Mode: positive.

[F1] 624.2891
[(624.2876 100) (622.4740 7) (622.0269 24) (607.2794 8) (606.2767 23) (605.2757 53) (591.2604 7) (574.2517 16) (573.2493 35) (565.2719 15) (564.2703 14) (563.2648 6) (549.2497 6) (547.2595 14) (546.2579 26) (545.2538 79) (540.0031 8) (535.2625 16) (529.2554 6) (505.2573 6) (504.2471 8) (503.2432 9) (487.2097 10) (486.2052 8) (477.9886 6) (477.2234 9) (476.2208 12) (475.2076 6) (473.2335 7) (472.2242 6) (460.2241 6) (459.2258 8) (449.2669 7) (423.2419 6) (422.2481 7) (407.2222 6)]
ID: Best formula C32H36F3N7O3 as [M+H]+; not identified further. tR 9.3 min.
Peaks:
  624.2876: C32H37F3N7O3+ (precursor)
  605.2757: C32H34F3N7O2+•
  573.2493: C31H30F3N7O+•
  565.2719: C30H35F2N6O3+
  564.2703: C30H33F3N7O+
  549.2497: C31H32F3N4O2+

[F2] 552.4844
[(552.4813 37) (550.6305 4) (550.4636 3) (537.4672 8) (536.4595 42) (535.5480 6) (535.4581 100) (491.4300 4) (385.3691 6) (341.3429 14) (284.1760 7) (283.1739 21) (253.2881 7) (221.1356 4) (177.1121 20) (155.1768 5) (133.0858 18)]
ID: C30H66NO7+; most likely C30H62O7 as [M+NH4]+. No structure assigned. Likely class: Organooxygen compounds. tR 10.2 min.
Possible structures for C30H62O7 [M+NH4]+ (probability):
  CCCCCCCCCCCCCCCCCCOCCOCCOCCOCCOCCOCCO: 49%
  something else: 51%
Peaks:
  552.4813: C30H66NO7+ (precursor)
  535.4581: C30H63O7+
  283.1739: C12H27O7+
  253.2881: C18H37+

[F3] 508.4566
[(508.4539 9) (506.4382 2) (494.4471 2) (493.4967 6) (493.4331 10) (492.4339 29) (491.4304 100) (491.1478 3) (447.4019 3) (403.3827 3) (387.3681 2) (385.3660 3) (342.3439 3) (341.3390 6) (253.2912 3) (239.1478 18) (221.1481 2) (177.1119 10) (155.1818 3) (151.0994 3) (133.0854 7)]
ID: C28H62NO6+; most likely C28H58O6 as [M+NH4]+. No structure assigned. tR 10.2 min.
Possible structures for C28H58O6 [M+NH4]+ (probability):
  2-[2-[2-[2-(2-octadecoxyethoxy)ethoxy]ethoxy]ethoxy]ethanol, CCCCCCCCCCCCCCCCCCOCCOCCOCCOCCOCCO: 44%
  something else: 56%
Peaks:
  508.4539: C28H62NO6+ (precursor)
  491.4304: C28H59O6+
  239.1478: C10H23O6+

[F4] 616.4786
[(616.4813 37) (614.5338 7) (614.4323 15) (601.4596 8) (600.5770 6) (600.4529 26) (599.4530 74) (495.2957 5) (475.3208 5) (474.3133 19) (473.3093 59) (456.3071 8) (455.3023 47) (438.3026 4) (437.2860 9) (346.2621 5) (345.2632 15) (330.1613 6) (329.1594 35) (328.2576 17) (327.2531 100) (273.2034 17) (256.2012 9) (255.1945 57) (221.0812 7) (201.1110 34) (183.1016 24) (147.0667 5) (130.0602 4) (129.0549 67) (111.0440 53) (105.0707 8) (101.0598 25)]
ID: C34H66NO8+; most likely C34H62O8 as [M+NH4]+. No structure assigned. Likely class: Fatty Acyls. tR 10.7 min.
Peaks:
  616.4813: C34H66NO8+ (precursor)
  599.4530: C34H63O8+
  473.3093: C25H45O8+
  345.2632: C19H37O5+
  329.1594: C16H25O7+
  327.2531: C19H35O4+
  255.1945: C15H27O3+
  221.0812: C12H13O4+
  201.1110: C10H17O4+
  183.1016: C10H15O3+
  129.0549: C6H9O3+
  111.0440: C6H7O2+
  105.0707: C8H9+
  101.0598: C5H9O2+

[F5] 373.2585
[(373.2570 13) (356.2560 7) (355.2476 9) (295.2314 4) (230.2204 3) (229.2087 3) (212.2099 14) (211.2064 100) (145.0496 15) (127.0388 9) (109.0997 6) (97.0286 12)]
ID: Composition C20H37O6+; not identified further. tR 10.8 min.
Peaks:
  373.2570: C20H37O6+ (precursor)
  355.2476: C20H35O5+
  211.2064: C14H27O+
  145.0496: C6H9O4+
  127.0388: C6H7O3+
  97.0286: C5H5O2+

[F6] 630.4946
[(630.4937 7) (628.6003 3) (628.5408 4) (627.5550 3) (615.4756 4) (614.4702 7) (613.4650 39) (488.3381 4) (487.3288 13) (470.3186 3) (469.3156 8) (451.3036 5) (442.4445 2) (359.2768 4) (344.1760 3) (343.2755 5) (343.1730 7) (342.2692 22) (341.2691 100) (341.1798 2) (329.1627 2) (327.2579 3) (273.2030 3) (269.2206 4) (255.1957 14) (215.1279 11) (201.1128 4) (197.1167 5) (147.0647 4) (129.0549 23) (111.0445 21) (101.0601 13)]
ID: C35H68NO8+; most likely C35H64O8 as [M+NH4]+. No structure assigned. tR 11.1 min.
Peaks:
  630.4937: C35H68NO8+ (precursor)
  613.4650: C35H65O8+
  487.3288: C26H47O8+
  359.2768: C20H39O5+
  343.1730: C17H27O7+
  341.2691: C20H37O4+
  255.1957: C15H27O3+
  215.1279: C11H19O4+
  197.1167: C11H17O3+
  129.0549: C6H9O3+
  111.0445: C6H7O2+
  101.0601: C5H9O2+

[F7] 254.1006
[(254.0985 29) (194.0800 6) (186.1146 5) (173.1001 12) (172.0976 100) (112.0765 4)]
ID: C10H17NNaO5+; most likely C10H17NO5 as [M+Na]+. No structure assigned. tR 12.4 min.
Possible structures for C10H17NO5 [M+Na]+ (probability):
  2-[acetyl(2-acetyloxyethyl)amino]ethyl acetate, CC(=O)OCCN(CCOC(C)=O)C(C)=O: 42%
  (2-acetamido-3-acetyloxybutyl) acetate, CC(=O)NC(COC(C)=O)C(C)OC(C)=O: 4%
  CC(=O)OCC(COC(C)=O)N(C)C(C)=O (in silico): 3%
  something else: 51%
Peaks:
  254.0985: C10H17NNaO5+ (precursor)
  194.0800: C10H12NO3+
  172.0976: C8H14NO3+

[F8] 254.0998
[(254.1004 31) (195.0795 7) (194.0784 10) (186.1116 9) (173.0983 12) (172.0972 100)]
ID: C10H17NNaO5+; most likely C10H17NO5 as [M+Na]+. No structure assigned. tR 12.4 min.
Possible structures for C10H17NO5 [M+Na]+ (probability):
  2-[acetyl(2-acetyloxyethyl)amino]ethyl acetate, CC(=O)OCCN(CCOC(C)=O)C(C)=O: 42%
  (2-acetamido-3-acetyloxybutyl) acetate, CC(=O)NC(COC(C)=O)C(C)OC(C)=O: 4%
  CC(=O)OCC(COC(C)=O)N(C)C(C)=O (in silico): 3%
  something else: 51%
Peaks:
  254.1004: C10H17NNaO5+ (precursor)
  194.0784: C8H13NNaO3+
  186.1116: C9H16NO3+
  172.0972: C8H14NO3+

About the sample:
Sample origin: Cyanobacteria
Instrument: maXis
Study: Cyanobacteria Plate 32 33 34
